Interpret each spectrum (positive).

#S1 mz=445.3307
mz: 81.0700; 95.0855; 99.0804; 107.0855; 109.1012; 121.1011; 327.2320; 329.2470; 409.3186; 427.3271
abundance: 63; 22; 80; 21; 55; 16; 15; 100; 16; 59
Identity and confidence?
Likely formula C28H44O4 ([M+H]+, ion C28H45O4+). Class: Steroids and steroid derivatives. (p = 0.82). tR 3.9 min.
Peak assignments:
- 329.2470 C22H33O2+
- 327.2320 C22H31O2+
- 121.1011 C9H13+
- 109.1012 C8H13+
- 107.0855 C8H11+
- 99.0804 C6H11O+
- 95.0855 C7H11+
- 81.0700 C6H9+

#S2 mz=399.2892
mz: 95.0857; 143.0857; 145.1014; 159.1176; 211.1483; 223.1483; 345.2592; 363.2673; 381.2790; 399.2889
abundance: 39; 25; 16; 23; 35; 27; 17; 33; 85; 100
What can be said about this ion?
Composition C26H39O3+; not identified further. Class: Steroids and steroid derivatives. (p = 0.99). tR 3.2 min.
Peak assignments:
- 399.2889 precursor
- 381.2790 C26H37O2+ (loss of H2O)
- 363.2673 C26H35O+ (loss of 2 H2O)
- 223.1483 C17H19+
- 211.1483 C16H19+
- 159.1176 C12H15+
- 145.1014 C11H13+
- 143.0857 C11H11+
- 95.0857 C7H11+

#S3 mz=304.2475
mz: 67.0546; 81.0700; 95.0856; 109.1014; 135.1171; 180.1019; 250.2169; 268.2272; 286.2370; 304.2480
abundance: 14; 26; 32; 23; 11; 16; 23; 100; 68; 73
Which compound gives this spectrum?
Likely formula C16H33NO4 ([M+H]+, ion C16H34NO4+). (p = 0.96). tR 3.1 min.
Peak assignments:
- 304.2480 precursor
- 286.2370 C16H32NO3+ (loss of H2O)
- 268.2272 C16H30NO2+ (loss of 2 H2O)
- 250.2169 C16H28NO+ (loss of 3 H2O)
- 135.1171 C10H15+
- 109.1014 C8H13+
- 95.0856 C7H11+
- 81.0700 C6H9+
- 67.0546 C5H7+

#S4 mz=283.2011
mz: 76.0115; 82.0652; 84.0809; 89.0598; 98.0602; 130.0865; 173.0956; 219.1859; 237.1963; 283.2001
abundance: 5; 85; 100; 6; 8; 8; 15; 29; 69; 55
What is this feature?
Composition C15H27N2O3+; not identified further. Class: Carboxylic acids and derivatives. (p = 0.96). tR 2.6 min.
Peak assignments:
- 283.2001 precursor
- 237.1963 C14H25N2O+ (loss of CH2O2)
- 219.1859 C14H23N2+ (loss of CH2O2 + H2O)
- 173.0956 C12H13O+
- 130.0865 C6H12NO2+
- 98.0602 C5H8NO+
- 84.0809 C5H10N+
- 82.0652 C5H8N+

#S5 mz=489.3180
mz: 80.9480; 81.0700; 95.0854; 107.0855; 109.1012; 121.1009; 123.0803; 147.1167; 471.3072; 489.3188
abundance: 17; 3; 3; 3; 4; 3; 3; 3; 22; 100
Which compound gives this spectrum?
Likely formula C27H46O6 ([M+Na]+, ion C27H46NaO6+). (p = 0.93). tR 4.4 min.
Peak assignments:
- 489.3188 precursor
- 471.3072 C27H44NaO5+ (loss of H2O)
- 147.1167 C11H15+
- 123.0803 C8H11O+
- 121.1009 C9H13+
- 109.1012 C8H13+
- 107.0855 C8H11+
- 95.0854 C7H11+
- 81.0700 C6H9+

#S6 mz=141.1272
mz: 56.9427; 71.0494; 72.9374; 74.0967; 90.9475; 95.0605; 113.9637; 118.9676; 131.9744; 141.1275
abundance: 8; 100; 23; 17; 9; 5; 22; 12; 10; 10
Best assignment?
Likely formula C9H16O ([M+H]+, ion C9H17O+). Class: Organooxygen compounds. (p = 0.97). tR 3.3 min.
Peak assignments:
- 141.1275 precursor
- 71.0494 C4H7O+ (loss of C5H10)
Candidates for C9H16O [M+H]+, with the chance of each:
- 47% 3-nonen-2-one, CCCCCC=CC(C)=O
- 9% nona-1,3-dien-1-ol, CCCCCC=CC=CO
- 7% 6-methylocta-1,3-dien-1-ol, CCC(C)CC=CC=CO
- 3% 6-methyloct-3-en-2-one, CCC(C)CC=CC(C)=O
- 34% something else

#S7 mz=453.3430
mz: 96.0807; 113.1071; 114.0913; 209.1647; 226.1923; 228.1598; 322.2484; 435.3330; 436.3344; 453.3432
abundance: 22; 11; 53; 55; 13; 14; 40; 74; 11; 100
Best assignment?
Composition C24H45N4O4+; not identified further. Class: Lactams. (p = 0.99). tR 2.9 min.
Peak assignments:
- 453.3432 precursor
- 435.3330 C24H43N4O3+ (loss of H2O)
- 322.2484 C18H32N3O2+
- 228.1598 C12H22NO3+
- 209.1647 C12H21N2O+
- 114.0913 C6H12NO+
- 113.1071 C6H13N2+
- 96.0807 C6H10N+

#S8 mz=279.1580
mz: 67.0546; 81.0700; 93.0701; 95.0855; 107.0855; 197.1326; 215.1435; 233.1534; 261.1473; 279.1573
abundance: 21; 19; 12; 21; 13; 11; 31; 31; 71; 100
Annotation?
Composition C16H23O4+; not identified further. (p = 0.99). tR 3.7 min.
Peak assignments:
- 279.1573 precursor
- 261.1473 C16H21O3+ (loss of H2O)
- 233.1534 C15H21O2+ (loss of CH2O2)
- 215.1435 C15H19O+ (loss of CH2O2 + H2O)
- 197.1326 C15H17+ (loss of CH6O4)
- 107.0855 C8H11+
- 95.0855 C7H11+
- 93.0701 C7H9+
- 81.0700 C6H9+
- 67.0546 C5H7+

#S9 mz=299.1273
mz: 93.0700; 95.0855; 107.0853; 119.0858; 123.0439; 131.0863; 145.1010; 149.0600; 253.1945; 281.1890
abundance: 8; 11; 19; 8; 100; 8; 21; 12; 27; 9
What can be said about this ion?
Composition C18H19O4+; not identified further. (p = 0.96). tR 2.9 min.
Peak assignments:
- 149.0600 C9H9O2+
- 145.1010 C11H13+
- 131.0863 C10H11+
- 123.0439 C7H7O2+
- 119.0858 C9H11+
- 107.0853 C8H11+
- 95.0855 C7H11+
- 93.0700 C7H9+
Candidates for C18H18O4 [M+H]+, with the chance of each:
- 5% Oc1ccc(O)c(C=CCCC=Cc2cc(O)ccc2O)c1
- 5% CC(CC1=CC(=O)C(=O)C=C1)C(C)CC1=CC(=O)C(=O)C=C1
- 4% Oc1ccc(C23CCCC(C2)c2ccc(O)cc2O3)c(O)c1
- 86% something else

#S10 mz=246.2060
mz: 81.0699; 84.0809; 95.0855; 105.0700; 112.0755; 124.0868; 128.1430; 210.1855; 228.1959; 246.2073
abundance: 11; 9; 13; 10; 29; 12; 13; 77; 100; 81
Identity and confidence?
Likely formula C13H27NO3 ([M+H]+, ion C13H28NO3+). (p = 0.95). tR 3.2 min.
Peak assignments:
- 246.2073 precursor
- 228.1959 C13H26NO2+ (loss of H2O)
- 210.1855 C13H24NO+ (loss of 2 H2O)
- 128.1430 C8H18N+
- 112.0755 C6H10NO+
- 105.0700 C8H9+
- 95.0855 C7H11+
- 84.0809 C5H10N+
- 81.0699 C6H9+

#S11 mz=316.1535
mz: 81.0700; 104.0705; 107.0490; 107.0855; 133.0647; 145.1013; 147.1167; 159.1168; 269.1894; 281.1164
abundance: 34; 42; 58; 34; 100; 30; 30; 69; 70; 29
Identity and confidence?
Composition C18H22NO4+; not identified further. (p = 1.00). tR 4.3 min.
Peak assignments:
- 281.1164 C18H17O3+ (loss of H2O + NH3)
- 159.1168 C12H15+
- 147.1167 C11H15+
- 145.1013 C11H13+
- 133.0647 C9H9O+
- 107.0855 C8H11+
- 107.0490 C7H7O+
- 81.0700 C6H9+

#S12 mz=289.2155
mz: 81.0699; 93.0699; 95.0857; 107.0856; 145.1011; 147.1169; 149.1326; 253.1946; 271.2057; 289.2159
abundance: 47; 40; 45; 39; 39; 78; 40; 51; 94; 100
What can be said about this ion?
C19H28O2, [M+H]+: Dehydroepiandrosterone or an isomer (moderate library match). CC12CCC3C(CC=C4CC(O)CCC43C)C1CCC2=O Could also be androstanedione (CC12CCC3C(CCC4CC(=O)CCC43C)C1CCC2=O). Belongs to Steroids and steroid derivatives. tR 3.6 min.
Peak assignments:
- 289.2159 precursor
- 271.2057 C19H27O+ (loss of H2O)
- 253.1946 C19H25+ (loss of 2 H2O)
- 149.1326 C11H17+
- 147.1169 C11H15+
- 145.1011 C11H13+
- 107.0856 C8H11+
- 95.0857 C7H11+
- 93.0699 C7H9+
- 81.0699 C6H9+

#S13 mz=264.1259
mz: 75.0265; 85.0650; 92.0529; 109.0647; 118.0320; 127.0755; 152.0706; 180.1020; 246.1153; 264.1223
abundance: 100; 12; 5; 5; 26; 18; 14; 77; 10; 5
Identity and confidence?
Likely formula C11H21NO4S ([M+H]+, ion C11H22NO4S+). (p = 0.90). tR 2.6 min.
Peak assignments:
- 246.1153 C11H20NO3S+ (loss of H2O)
- 180.1020 C10H14NO2+ (loss of CH8O2S)
- 152.0706 C8H10NO2+
- 127.0755 C7H11O2+
- 118.0320 C4H8NOS+
- 109.0647 C7H9O+
- 92.0529 C3H10NS+
- 85.0650 C5H9O+
- 75.0265 C3H7S+

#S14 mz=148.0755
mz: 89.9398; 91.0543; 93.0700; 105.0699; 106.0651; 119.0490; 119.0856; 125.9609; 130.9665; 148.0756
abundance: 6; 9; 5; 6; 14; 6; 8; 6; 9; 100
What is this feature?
Composition C9H10NO+; not identified further. (p = 1.00). tR 3.0 min.
Peak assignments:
- 148.0756 precursor
- 119.0490 C8H7O+ (loss of CH3N)
- 106.0651 C7H8N+ (loss of C2H2O)
- 105.0699 C8H9+ (loss of HNCO)
- 93.0700 C7H9+ (loss of C2HNO)
- 91.0543 C7H7+ (loss of C2H3NO)
Candidates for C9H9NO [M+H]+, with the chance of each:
- 38% O=C1CCc2ccccc2N1
- 5% 2,3-dihydro-1H-quinolin-4-one, O=C1CCNc2ccccc21
- 57% something else

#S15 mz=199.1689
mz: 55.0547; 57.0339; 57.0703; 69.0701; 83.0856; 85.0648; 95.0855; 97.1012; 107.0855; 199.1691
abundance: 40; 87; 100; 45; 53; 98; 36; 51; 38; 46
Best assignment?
Composition C12H23O2+; not identified further. (p = 1.00). tR 4.2 min.
Peak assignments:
- 199.1691 precursor
- 107.0855 C8H11+ (loss of C4H12O2)
- 97.1012 C7H13+
- 95.0855 C7H11+
- 85.0648 C5H9O+
- 83.0856 C6H11+
- 69.0701 C5H9+
- 57.0703 C4H9+
- 57.0339 C3H5O+
- 55.0547 C4H7+

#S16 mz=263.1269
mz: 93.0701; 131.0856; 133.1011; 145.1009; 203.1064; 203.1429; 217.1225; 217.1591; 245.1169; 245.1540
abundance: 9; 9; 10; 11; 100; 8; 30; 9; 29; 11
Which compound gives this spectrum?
Composition C15H19O4+; not identified further. (p = 1.00). tR 3.6 min.
Peak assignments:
- 245.1169 C15H17O3+ (loss of H2O)
- 217.1225 C14H17O2+ (loss of CH2O2)
- 203.1064 C13H15O2+ (loss of C2H4O2)
- 145.1009 C11H13+
- 133.1011 C10H13+
- 131.0856 C10H11+
- 93.0701 C7H9+

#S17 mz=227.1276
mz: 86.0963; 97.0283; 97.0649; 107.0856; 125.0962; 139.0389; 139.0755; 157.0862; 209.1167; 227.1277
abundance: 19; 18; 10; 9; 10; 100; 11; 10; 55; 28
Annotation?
Formula only (level 4): ion C12H19O4+; adduct uncertain. tR 3.1 min.
Peak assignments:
- 227.1277 precursor
- 209.1167 C12H17O3+ (loss of H2O)
- 157.0862 C8H13O3+ (loss of C4H6O)
- 139.0755 C8H11O2+ (loss of C4H8O2)
- 139.0389 C7H7O3+ (loss of C5H12O)
- 125.0962 C8H13O+
- 107.0856 C8H11+
- 97.0649 C6H9O+
- 97.0283 C5H5O2+

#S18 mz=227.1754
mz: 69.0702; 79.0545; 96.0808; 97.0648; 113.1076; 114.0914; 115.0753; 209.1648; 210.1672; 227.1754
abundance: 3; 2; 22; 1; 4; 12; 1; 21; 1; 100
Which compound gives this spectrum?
Composition C12H23N2O2+; not identified further. (p = 0.99). tR 0.8 min.
Peak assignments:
- 227.1754 precursor
- 209.1648 C12H21N2O+ (loss of H2O)
- 114.0914 C6H12NO+
- 113.1076 C6H13N2+
- 97.0648 C6H9O+
- 96.0808 C6H10N+
- 79.0545 C6H7+
- 69.0702 C5H9+

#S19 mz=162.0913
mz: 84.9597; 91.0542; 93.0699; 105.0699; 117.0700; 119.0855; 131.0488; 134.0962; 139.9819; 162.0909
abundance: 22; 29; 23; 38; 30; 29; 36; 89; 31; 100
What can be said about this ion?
Composition C10H12NO+; not identified further. (p = 0.99). tR 4.0 min.
Peak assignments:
- 162.0909 precursor
- 134.0962 C9H12N+ (loss of CO)
- 131.0488 C9H7O+ (loss of CH5N)
- 119.0855 C9H11+ (loss of HNCO)
- 117.0700 C9H9+ (loss of CH3NO)
- 105.0699 C8H9+ (loss of C2H3NO)
- 93.0699 C7H9+ (loss of C3H3NO)
- 91.0542 C7H7+ (loss of C3H5NO)
Candidates, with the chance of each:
- 7% N-Methylphenylalanine, CNC(Cc1ccccc1)C(=O)O as [M+H-H2O]+
- 3% N-methylbicyclo[4.2.0]octa-1,3,5-triene-7-carboxamide, CNC(=O)C1Cc2ccccc21 as [M+H]+
- 90% something else

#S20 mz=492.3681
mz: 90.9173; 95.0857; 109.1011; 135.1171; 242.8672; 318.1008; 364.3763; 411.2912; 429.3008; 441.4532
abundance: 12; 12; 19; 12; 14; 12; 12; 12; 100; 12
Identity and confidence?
Composition C29H50NO5+; not identified further. (p = 0.92). tR 4.2 min.
Peak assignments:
- 429.3008 C27H41O4+ (loss of C2H9NO)
- 135.1171 C10H15+
- 109.1011 C8H13+
- 95.0857 C7H11+

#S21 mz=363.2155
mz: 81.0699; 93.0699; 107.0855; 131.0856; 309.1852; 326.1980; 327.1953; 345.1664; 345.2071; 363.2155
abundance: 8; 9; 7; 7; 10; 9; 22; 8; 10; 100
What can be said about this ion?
Likely formula C21H30O5 ([M+H]+, ion C21H31O5+). (p = 0.76). tR 3.3 min.
Peak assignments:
- 363.2155 precursor
- 345.2071 C21H29O4+ (loss of H2O)
- 327.1953 C21H27O3+ (loss of 2 H2O)
- 309.1852 C21H25O2+ (loss of 3 H2O)
- 131.0856 C10H11+
- 107.0855 C8H11+
- 93.0699 C7H9+
- 81.0699 C6H9+
Candidates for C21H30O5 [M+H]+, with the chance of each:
- 34% Poststerone, CC(=O)C1CCC2(O)C3=CC(=O)C4CC(O)C(O)CC4(C)C3CCC12C
- 66% something else

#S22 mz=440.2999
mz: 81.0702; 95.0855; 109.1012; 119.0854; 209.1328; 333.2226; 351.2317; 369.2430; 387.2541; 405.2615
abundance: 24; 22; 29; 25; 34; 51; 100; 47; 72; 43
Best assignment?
Likely formula C24H38O6 ([M+NH4]+, ion C24H42NO6+). Class: Steroids and steroid derivatives. (p = 0.96). tR 4.0 min.
Peak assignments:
- 387.2541 C24H35O4+ (loss of 2 H2O + NH3)
- 369.2430 C24H33O3+ (loss of H9NO3)
- 351.2317 C24H31O2+ (loss of H11NO4)
- 209.1328 C16H17+
- 119.0854 C9H11+
- 109.1012 C8H13+
- 95.0855 C7H11+
- 81.0702 C6H9+
Candidates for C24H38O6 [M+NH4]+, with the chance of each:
- 15% CC(CCC(=O)O)C1CCC2C3C(=O)C(O)C4CC(O)CCC4(C)C3CC(O)C12C
- 3% CC(CCC(=O)O)C1CCC2C3C(O)CC4CC(=O)C(O)CC4(C)C3CC(O)C12C
- 82% something else

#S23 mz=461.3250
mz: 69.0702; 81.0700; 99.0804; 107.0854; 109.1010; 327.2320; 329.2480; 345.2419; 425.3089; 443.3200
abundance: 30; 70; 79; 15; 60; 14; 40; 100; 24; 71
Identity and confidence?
Composition C28H45O5+; not identified further. (p = 0.94). tR 3.5 min.
Peak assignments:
- 345.2419 C22H33O3+
- 329.2480 C22H33O2+
- 327.2320 C22H31O2+
- 109.1010 C8H13+
- 107.0854 C8H11+
- 99.0804 C6H11O+
- 81.0700 C6H9+
- 69.0702 C5H9+

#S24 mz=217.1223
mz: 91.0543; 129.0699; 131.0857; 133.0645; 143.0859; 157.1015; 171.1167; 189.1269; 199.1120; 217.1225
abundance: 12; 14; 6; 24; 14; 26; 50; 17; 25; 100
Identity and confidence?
Composition C14H17O2+; not identified further. (p = 1.00). tR 3.6 min.
Peak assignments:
- 217.1225 precursor
- 199.1120 C14H15O+ (loss of H2O)
- 189.1269 C13H17O+ (loss of CO)
- 171.1167 C13H15+ (loss of CH2O2)
- 157.1015 C12H13+ (loss of C2H4O2)
- 143.0859 C11H11+ (loss of C3H6O2)
- 133.0645 C9H9O+ (loss of C5H8O)
- 131.0857 C10H11+ (loss of C4H6O2)
- 129.0699 C10H9+ (loss of C4H8O2)
- 91.0543 C7H7+

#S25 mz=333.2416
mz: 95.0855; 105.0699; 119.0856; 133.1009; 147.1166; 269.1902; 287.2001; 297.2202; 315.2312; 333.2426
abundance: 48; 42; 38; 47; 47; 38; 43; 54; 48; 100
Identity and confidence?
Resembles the [M+H]+ spectrum of 17beta-hydroxy-5beta-estran-3-one (CC12CCC3C4CCC(=O)CC4CCC3C1CCC2O, m/z 277.2162); the precursor differs by +C3H4O. Ion C21H33O3+, neutral C21H32O3. The scaffold is a hypothesis. tR 3.6 min.
Peak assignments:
- 333.2426 precursor
- 315.2312 C21H31O2+ (loss of H2O)
- 297.2202 C21H29O+ (loss of 2 H2O)
- 269.1902 C19H25O+ (loss of C2H8O2)
- 147.1166 C11H15+
- 133.1009 C10H13+
- 119.0856 C9H11+
- 105.0699 C8H9+
- 95.0855 C7H11+

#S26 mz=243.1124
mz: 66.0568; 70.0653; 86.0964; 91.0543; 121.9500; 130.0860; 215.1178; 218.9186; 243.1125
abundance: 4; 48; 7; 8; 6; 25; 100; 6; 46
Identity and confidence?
Composition C14H15N2O2+; not identified further. (p = 1.00). tR 2.4 min.
Peak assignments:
- 243.1125 precursor
- 215.1178 C13H15N2O+ (loss of CO)
- 91.0543 C7H7+
- 70.0653 C4H8N+
Candidates, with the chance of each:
- 27% O=C1NC(=Cc2ccccc2)C(=O)N2CCCC12 as [M+H]+
- 23% cyclo(tyrosyl-prolyl), O=C1NC(Cc2ccc(O)cc2)C(=O)N2CCCC12 as [M+H-H2O]+
- 50% something else

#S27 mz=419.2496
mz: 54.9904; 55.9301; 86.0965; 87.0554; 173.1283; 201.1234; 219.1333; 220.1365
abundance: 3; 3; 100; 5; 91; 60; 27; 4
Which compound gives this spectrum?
Likely formula C18H34N4O7 ([M+H]+, ion C18H35N4O7+). Class: Polypeptides. (p = 0.99). tR 2.4 min.
Peak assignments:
- 219.1333 C9H19N2O4+
- 201.1234 C9H17N2O3+
- 173.1283 C8H17N2O2+
- 87.0554 C3H7N2O+
- 86.0965 C5H12N+

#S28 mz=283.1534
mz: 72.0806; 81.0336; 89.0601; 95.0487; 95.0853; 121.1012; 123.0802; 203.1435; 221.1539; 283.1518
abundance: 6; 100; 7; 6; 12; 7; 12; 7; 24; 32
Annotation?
Likely formula C15H22O5 ([M+H]+, ion C15H23O5+). (p = 0.91). tR 2.7 min.
Peak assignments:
- 283.1518 precursor
- 221.1539 C14H21O2+ (loss of CH2O3)
- 203.1435 C14H19O+ (loss of CH4O4)
- 123.0802 C8H11O+
- 121.1012 C9H13+
- 95.0853 C7H11+
- 95.0487 C6H7O+
- 89.0601 C4H9O2+
- 81.0336 C5H5O+
Candidates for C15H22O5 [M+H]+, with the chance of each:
- 41% artemisinin, CC1CCC2C(C)C(=O)OC3OC4(C)CCC1C32OO4
- 4% CC(C)CC1OC2OC(C)OC2C1OCc1ccoc1
- 55% something else

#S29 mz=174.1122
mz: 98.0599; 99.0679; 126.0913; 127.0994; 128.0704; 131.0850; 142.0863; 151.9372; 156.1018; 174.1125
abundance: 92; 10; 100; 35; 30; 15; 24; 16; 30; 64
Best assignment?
Likely formula C8H15NO3 ([M+H]+, ion C8H16NO3+). (p = 0.71). tR 2.6 min.
Peak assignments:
- 174.1125 precursor
- 156.1018 C8H14NO2+ (loss of H2O)
- 142.0863 C7H12NO2+ (loss of CH4O)
- 128.0704 C6H10NO2+ (loss of C2H6O)
- 126.0913 C7H12NO+ (loss of CH4O2)
- 98.0599 C5H8NO+ (loss of C3H8O2)

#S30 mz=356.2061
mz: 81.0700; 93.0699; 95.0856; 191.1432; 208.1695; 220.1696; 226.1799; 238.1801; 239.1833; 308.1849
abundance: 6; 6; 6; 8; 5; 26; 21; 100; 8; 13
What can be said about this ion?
Best ion formula, uncertain: C18H30NO6+. (p = 0.86). tR 3.6 min.
Peak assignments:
- 308.1849 C17H26NO4+ (loss of CH4O2)
- 238.1801 C14H24NO2+
- 226.1799 C13H24NO2+
- 220.1696 C14H22NO+
- 208.1695 C13H22NO+
- 191.1432 C13H19O+
- 95.0856 C7H11+
- 93.0699 C7H9+
- 81.0700 C6H9+

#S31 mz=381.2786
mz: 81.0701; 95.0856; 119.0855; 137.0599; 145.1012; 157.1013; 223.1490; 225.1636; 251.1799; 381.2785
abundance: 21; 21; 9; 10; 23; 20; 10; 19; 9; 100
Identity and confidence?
Best ion formula, uncertain: C26H37O2+. (p = 0.80). tR 3.2 min.
Peak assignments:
- 381.2785 precursor
- 251.1799 C19H23+
- 225.1636 C17H21+
- 223.1490 C17H19+
- 157.1013 C12H13+
- 145.1012 C11H13+
- 137.0599 C8H9O2+
- 119.0855 C9H11+
- 95.0856 C7H11+
- 81.0701 C6H9+

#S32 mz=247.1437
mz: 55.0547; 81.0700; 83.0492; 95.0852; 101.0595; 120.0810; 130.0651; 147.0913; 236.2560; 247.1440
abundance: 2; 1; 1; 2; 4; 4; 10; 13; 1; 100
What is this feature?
Composition C14H19N2O2+; not identified further. (p = 0.99). tR 2.4 min.
Peak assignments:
- 247.1440 precursor
- 147.0913 C9H11N2+
- 130.0651 C9H8N+
- 120.0810 C8H10N+
- 101.0595 C5H9O2+
- 95.0852 C7H11+
- 83.0492 C5H7O+
- 81.0700 C6H9+
- 55.0547 C4H7+

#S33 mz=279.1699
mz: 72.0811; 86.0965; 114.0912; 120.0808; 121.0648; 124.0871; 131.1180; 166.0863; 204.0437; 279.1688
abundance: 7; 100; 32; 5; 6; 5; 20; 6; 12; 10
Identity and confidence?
Likely formula C15H22N2O3 ([M+H]+, ion C15H23N2O3+). Class: Carboxylic acids and derivatives. (p = 0.95). tR 2.6 min.
Peak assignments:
- 279.1688 precursor
- 166.0863 C9H12NO2+
- 131.1180 C6H15N2O+
- 121.0648 C8H9O+
- 120.0808 C8H10N+
- 114.0912 C6H12NO+
- 86.0965 C5H12N+
- 72.0811 C4H10N+
Candidates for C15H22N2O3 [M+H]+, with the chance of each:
- 16% H-Ile-Phe, CCC(C)C(N)C(=O)NC(Cc1ccccc1)C(=O)O
- 12% H-Leu-Phe-OH, CC(C)CC(N)C(=O)NC(Cc1ccccc1)C(=O)O
- 72% something else

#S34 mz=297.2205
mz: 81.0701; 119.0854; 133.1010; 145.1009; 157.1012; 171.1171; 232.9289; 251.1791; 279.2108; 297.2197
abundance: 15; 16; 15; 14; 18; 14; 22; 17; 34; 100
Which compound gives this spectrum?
Composition C21H29O+; not identified further. This ion alone may not settle the call. (p = 0.98). tR 3.2 min.
Peak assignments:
- 297.2197 precursor
- 279.2108 C21H27+ (loss of H2O)
- 251.1791 C19H23+ (loss of C2H6O)
- 171.1171 C13H15+
- 157.1012 C12H13+
- 145.1009 C11H13+
- 133.1010 C10H13+
- 119.0854 C9H11+
- 81.0701 C6H9+

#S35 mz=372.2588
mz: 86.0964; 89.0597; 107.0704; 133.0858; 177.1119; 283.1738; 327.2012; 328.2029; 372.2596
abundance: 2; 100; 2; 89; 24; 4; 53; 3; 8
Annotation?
Likely formula C16H34O8 ([M+NH4]+, ion C16H38NO8+). Class: Organooxygen compounds. (p = 0.95). tR 2.2 min.
Peak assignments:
- 372.2596 precursor
- 327.2012 C14H31O8+ (loss of C2H7N)
- 177.1119 C8H17O4+
- 133.0858 C6H13O3+
- 89.0597 C4H9O2+
Candidates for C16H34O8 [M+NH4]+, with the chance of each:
- 20% CCOCCOCCOCCOCCOCCOCCOCCO
- 80% something else

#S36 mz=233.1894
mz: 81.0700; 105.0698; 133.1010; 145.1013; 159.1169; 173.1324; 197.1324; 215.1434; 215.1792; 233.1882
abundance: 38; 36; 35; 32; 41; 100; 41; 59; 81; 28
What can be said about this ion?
Composition C16H25O+; not identified further. (p = 1.00). tR 3.8 min.
Peak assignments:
- 233.1882 precursor
- 215.1792 C16H23+ (loss of H2O)
- 173.1324 C13H17+ (loss of C3H8O)
- 159.1169 C12H15+ (loss of C4H10O)
- 145.1013 C11H13+ (loss of C5H12O)
- 133.1010 C10H13+
- 105.0698 C8H9+
- 81.0700 C6H9+

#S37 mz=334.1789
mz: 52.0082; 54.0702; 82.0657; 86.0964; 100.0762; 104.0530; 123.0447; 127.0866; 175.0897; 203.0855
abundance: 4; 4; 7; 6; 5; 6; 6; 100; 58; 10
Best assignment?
Likely formula C14H27N3O4S ([M+H]+, ion C14H28N3O4S+). (p = 0.99). tR 2.4 min.
Peak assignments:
- 203.0855 C8H15N2O2S+
- 175.0897 C7H15N2OS+
- 127.0866 C6H11N2O+
- 123.0447 C7H7O2+
- 104.0530 C4H10NS+
- 100.0762 C5H10NO+
- 86.0964 C5H12N+
- 82.0657 C5H8N+

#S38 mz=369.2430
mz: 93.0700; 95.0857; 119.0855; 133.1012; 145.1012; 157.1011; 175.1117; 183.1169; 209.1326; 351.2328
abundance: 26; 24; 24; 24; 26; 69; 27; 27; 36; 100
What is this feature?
Level 3: related to the [M+H-2H2O]+ ion of Muricholic acid, CC(CCC(=O)O)C1CCC2C3C(O)C(O)C4CC(O)CCC4(C)C3CCC12C, with -H4 (-4.0313 Da). Ion formula C24H33O3+. The formula is firmer than the structure. tR 3.9 min.
Peak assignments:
- 351.2328 C24H31O2+ (loss of H2O)
- 209.1326 C16H17+
- 183.1169 C14H15+
- 175.1117 C12H15O+
- 157.1011 C12H13+
- 145.1012 C11H13+
- 133.1012 C10H13+
- 119.0855 C9H11+
- 95.0857 C7H11+
- 93.0700 C7H9+

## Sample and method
Sample origin: Rattus norvegicus
Instrument: Q Exactive
Preparation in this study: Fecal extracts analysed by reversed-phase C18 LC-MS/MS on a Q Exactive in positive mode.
Sample: treatment: prebiotic diet; material: feces; setting: chronic disruption of rhythms
Study: ONR Primary - Rat - fecal
Keywords: ONR, Stool, metabolomics, sleep, GNPS
Repository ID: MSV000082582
